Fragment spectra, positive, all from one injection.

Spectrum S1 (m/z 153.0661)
92.0496 [2] C6H6N+; 108.0445 [1] C6H6NO+; 110.0603 [2] C6H8NO+; 122.0240 [1] C6H4NO2+; 126.0553 [2] C6H8NO2+; 136.0398 [14] C7H6NO2+; 137.0431 [1]; 153.0662 [100] C7H9N2O2+ (precursor)
[M+H]+ of C7H8N2O2: N1-Methyl-2-pyridone-5-carboxamide, Cn1cc(C(N)=O)ccc1=O. Class: Pyridines and derivatives. Confidence 0.95. It comes off at 23 s.
Candidates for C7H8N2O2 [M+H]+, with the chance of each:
  N1-Methyl-2-pyridone-5-carboxamide, Cn1cc(C(N)=O)ccc1=O, p=0.95
  not listed, p=0.05

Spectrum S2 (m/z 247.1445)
60.0813 [52] C3H10N+; 86.0602 [4] C4H8NO+; 102.0551 [8] C4H8NO2+; 114.0553 [7] C5H8NO2+; 116.0708 [7] C5H10NO2+; 124.0873 [4]; 132.0659 [31]; 144.0811 [6] C10H10N+; 146.0604 [40] C9H8NO+; 147.0637 [3]; 160.0606 [46]; 188.0711 [100] C11H10NO2+; 189.0746 [12]; 247.1440 [4] C14H19N2O2+ (precursor)
Composition C14H19N2O2+; not identified further. Confidence 1.00. It comes off at 84 s.

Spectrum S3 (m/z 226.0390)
55.0548 [5] C4H7+; 71.9906 [3]; 90.9767 [25]; 98.0601 [3]; 114.0375 [100] C5H8NS+; 114.9565 [4]; 115.0407 [5]; 117.9800 [3]; 119.0528 [11] C5H11OS+; 161.9697 [5]; 162.0405 [7] C6H12NS2+; 163.9403 [8]; 178.0359 [37] C6H12NOS2+; 186.9569 [3]
Likely formula C7H15NOS3 ([M+H]+, ion C7H16NOS3+). Confidence 0.93. It comes off at 158 s.
Candidates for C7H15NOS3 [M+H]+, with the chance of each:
  methyl N-(4-methylsulfinylbutyl)carbamodithioate, CSC(=S)NCCCCS(C)=O, p=0.33
  not listed, p=0.67

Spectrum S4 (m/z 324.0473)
90.9766 [4]; 97.0213 [4]; 115.0327 [32] C4H7N2S+; 126.0649 [3]; 144.9082 [3]; 146.0602 [5] C9H8NO+; 153.0008 [11] C7H5O2S+; 168.9957 [10] C7H5O3S+; 182.0274 [8] C8H8NO2S+; 210.0224 [100] C9H8NO3S+; 211.0254 [8]; 250.3141 [3]; 306.0345 [4]; 324.0473 [43] C13H14N3O3S2+ (precursor)
Likely formula C13H13N3O3S2 ([M+H]+, ion C13H14N3O3S2+). Confidence 0.93. It comes off at 161 s.

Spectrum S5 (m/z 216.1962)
55.0548 [18] C4H7+; 57.0704 [21] C4H9+; 69.0703 [28] C5H9+; 80.9480 [25]; 81.0701 [34] C6H9+; 83.0857 [57] C6H11+; 95.0856 [26] C7H11+; 97.0650 [25] C6H9O+; 97.1014 [42] C7H13+; 107.0858 [27] C8H11+; 121.1015 [19] C9H13+; 163.1482 [100] C12H19+; 176.9723 [40]; 181.1591 [46] C12H21O+
Composition C12H26NO2+; not identified further. Confidence 1.00. It comes off at 215 s.

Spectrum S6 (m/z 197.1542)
67.0547 [20] C5H7+; 69.0703 [47] C5H9+; 81.0701 [47] C6H9+; 83.0858 [31] C6H11+; 93.0701 [15] C7H9+; 95.0857 [100] C7H11+; 106.9922 [23]; 109.1015 [34] C8H13+; 121.1015 [21] C9H13+; 125.0029 [23]; 126.9558 [30]; 133.9504 [13]; 144.9662 [12]; 158.0030 [18]
Composition C12H21O2+; not identified further. Confidence 0.99. It comes off at 247 s.

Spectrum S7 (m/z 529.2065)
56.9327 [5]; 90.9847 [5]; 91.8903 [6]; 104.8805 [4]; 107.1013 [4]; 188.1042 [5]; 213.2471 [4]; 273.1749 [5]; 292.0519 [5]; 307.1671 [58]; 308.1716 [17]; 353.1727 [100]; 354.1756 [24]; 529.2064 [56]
Unassigned. It comes off at 259 s.

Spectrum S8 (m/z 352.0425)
80.9480 [1]; 90.9767 [2]; 115.0327 [100] C4H7N2S+ (*Nc1ncc(C)s1); 116.0359 [4]; 117.0285 [3]; 141.0122 [32] C5H5N2OS+ (*C(=O)Nc1ncc(C)s1); 142.0155 [2]; 184.0546 [2]; 194.0278 [1]; 236.2375 [2]; 352.0426 [7] C14H14N3O4S2+ (precursor)
[M+H]+ of C14H13N3O4S2: Meloxicam, Cc1cnc(NC(=O)C2=C(O)c3ccccc3S(=O)(=O)N2C)s1. Confidence 0.94. It comes off at 259 s.
Candidates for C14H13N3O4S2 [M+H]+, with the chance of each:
  Meloxicam, Cc1cnc(NC(=O)C2=C(O)c3ccccc3S(=O)(=O)N2C)s1, p=0.94
  not listed, p=0.06

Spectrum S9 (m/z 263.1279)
69.0703 [8] C5H9+; 95.0855 [3]; 113.0599 [11] C6H9O2+; 121.0287 [27] C7H5O2+; 127.0759 [3]; 128.9538 [8]; 135.0808 [5] C9H11O+; 149.0600 [100] C9H9O2+; 150.0633 [14]; 161.0961 [5] C11H13O+; 189.0916 [13] C12H13O2+; 189.1279 [5] C13H17O+; 235.1332 [4] C14H19O3+; 263.1282 [8] C15H19O4+ (precursor)
Composition C15H19O4+; not identified further. Confidence 1.00. It comes off at 271 s.

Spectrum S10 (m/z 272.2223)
57.0704 [13] C4H9+; 83.0857 [14] C6H11+; 95.0855 [34] C7H11+; 97.0649 [14] C6H9O+; 107.0857 [14] C8H11+; 109.1015 [16] C8H13+; 111.0807 [16] C7H11O+; 121.1015 [16] C9H13+; 135.1173 [20] C10H15+; 201.1644 [36] C15H21+; 227.1796 [50]; 237.1850 [100] C15H25O2+; 238.1884 [25]; 255.1957 [56] C15H27O3+
Likely formula C15H26O3 ([M+NH4]+, ion C15H30NO3+). Confidence 0.93. It comes off at 288 s.

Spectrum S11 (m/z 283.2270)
80.9480 [16]; 81.0701 [40] C6H9+; 83.0857 [19] C6H11+; 95.0856 [45] C7H11+; 97.0649 [19] C6H9O+; 107.0858 [17] C8H11+; 109.1014 [27] C8H13+; 121.1015 [39] C9H13+; 135.1172 [26] C10H15+; 147.1170 [17]; 247.2059 [21]; 265.2163 [100] C17H29O2+; 266.2202 [20]; 283.2263 [17] C17H31O3+ (precursor)
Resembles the [M+H-H2O]+ spectrum of FA 16:1 (m/z 237.2213); the precursor differs by +CH2O2. 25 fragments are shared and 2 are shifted. Ion formula C17H31O3+. Treat the relationship as a lead only. It comes off at 323 s.

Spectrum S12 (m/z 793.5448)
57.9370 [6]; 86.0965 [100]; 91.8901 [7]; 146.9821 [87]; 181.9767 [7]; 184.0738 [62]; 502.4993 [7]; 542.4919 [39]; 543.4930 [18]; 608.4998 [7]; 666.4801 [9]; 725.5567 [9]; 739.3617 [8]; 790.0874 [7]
Not annotated. It comes off at 353 s.

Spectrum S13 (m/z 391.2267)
57.0704 [19] C4H9+; 71.0859 [12] C5H11+; 149.0236 [100] C8H5O3+; 150.0271 [7]; 167.0343 [6]; 233.0962 [8] C17H13O+; 289.1588 [15] C21H21O+; 317.2271 [7] C24H29+; 323.1958 [5]; 327.2108 [28] C25H27+; 328.2142 [8]; 345.2214 [38] C25H29O+; 346.2252 [9]; 391.2270 [5] C26H31O3+ (precursor)
Best ion formula, uncertain: C26H31O3+. Confidence 0.62. It comes off at 375 s.

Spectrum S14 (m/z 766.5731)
57.0704 [2]; 60.0813 [2]; 67.0546 [2]; 81.0700 [2]; 86.0966 [26] C5H12N+; 93.0700 [2]; 95.0856 [4] C7H11+; 125.0002 [6] C2H6O4P+; 146.9821 [17]; 154.1546 [2]; 184.0739 [100] C5H15NO4P+; 185.0773 [3]; 257.9604 [2]; 474.8797 [2]
Composition C44H81NO7P+; not identified further. Confidence 0.99. It comes off at 382 s.

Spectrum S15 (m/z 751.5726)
67.0547 [3]; 71.0733 [7]; 81.0701 [3]; 86.0966 [100] C5H12N+; 91.0543 [3]; 91.8898 [4]; 93.0701 [4]; 95.0856 [5] C7H11+; 146.9821 [79] C2H5NaO4P+; 184.0735 [5]; 538.0045 [3]; 568.5067 [22] C36H67NNaO2+; 569.5095 [8]; 692.4985 [5] C38H72NNaO6P+
Likely formula C41H81N2O6P ([M+Na]+, ion C41H81N2NaO6P+). Class: Sphingolipids. Confidence 0.96. It comes off at 388 s.

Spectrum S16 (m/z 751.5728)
55.0548 [3]; 67.0546 [4]; 69.0702 [2]; 71.0733 [6]; 81.0700 [6] C6H9+; 86.0966 [100] C5H12N+; 87.0998 [5]; 95.0856 [5] C7H11+; 146.9821 [92] C2H5NaO4P+; 184.0738 [4]; 308.2944 [3]; 568.5065 [24] C36H67NNaO2+; 569.5098 [9]; 692.4995 [6] C38H72NNaO6P+
Likely formula C41H81N2O6P ([M+Na]+, ion C41H81N2NaO6P+). Class: Sphingolipids. Confidence 0.96. It comes off at 420 s.

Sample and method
Organism: Homo sapiens
Mass spectrometer: Q Exactive
Study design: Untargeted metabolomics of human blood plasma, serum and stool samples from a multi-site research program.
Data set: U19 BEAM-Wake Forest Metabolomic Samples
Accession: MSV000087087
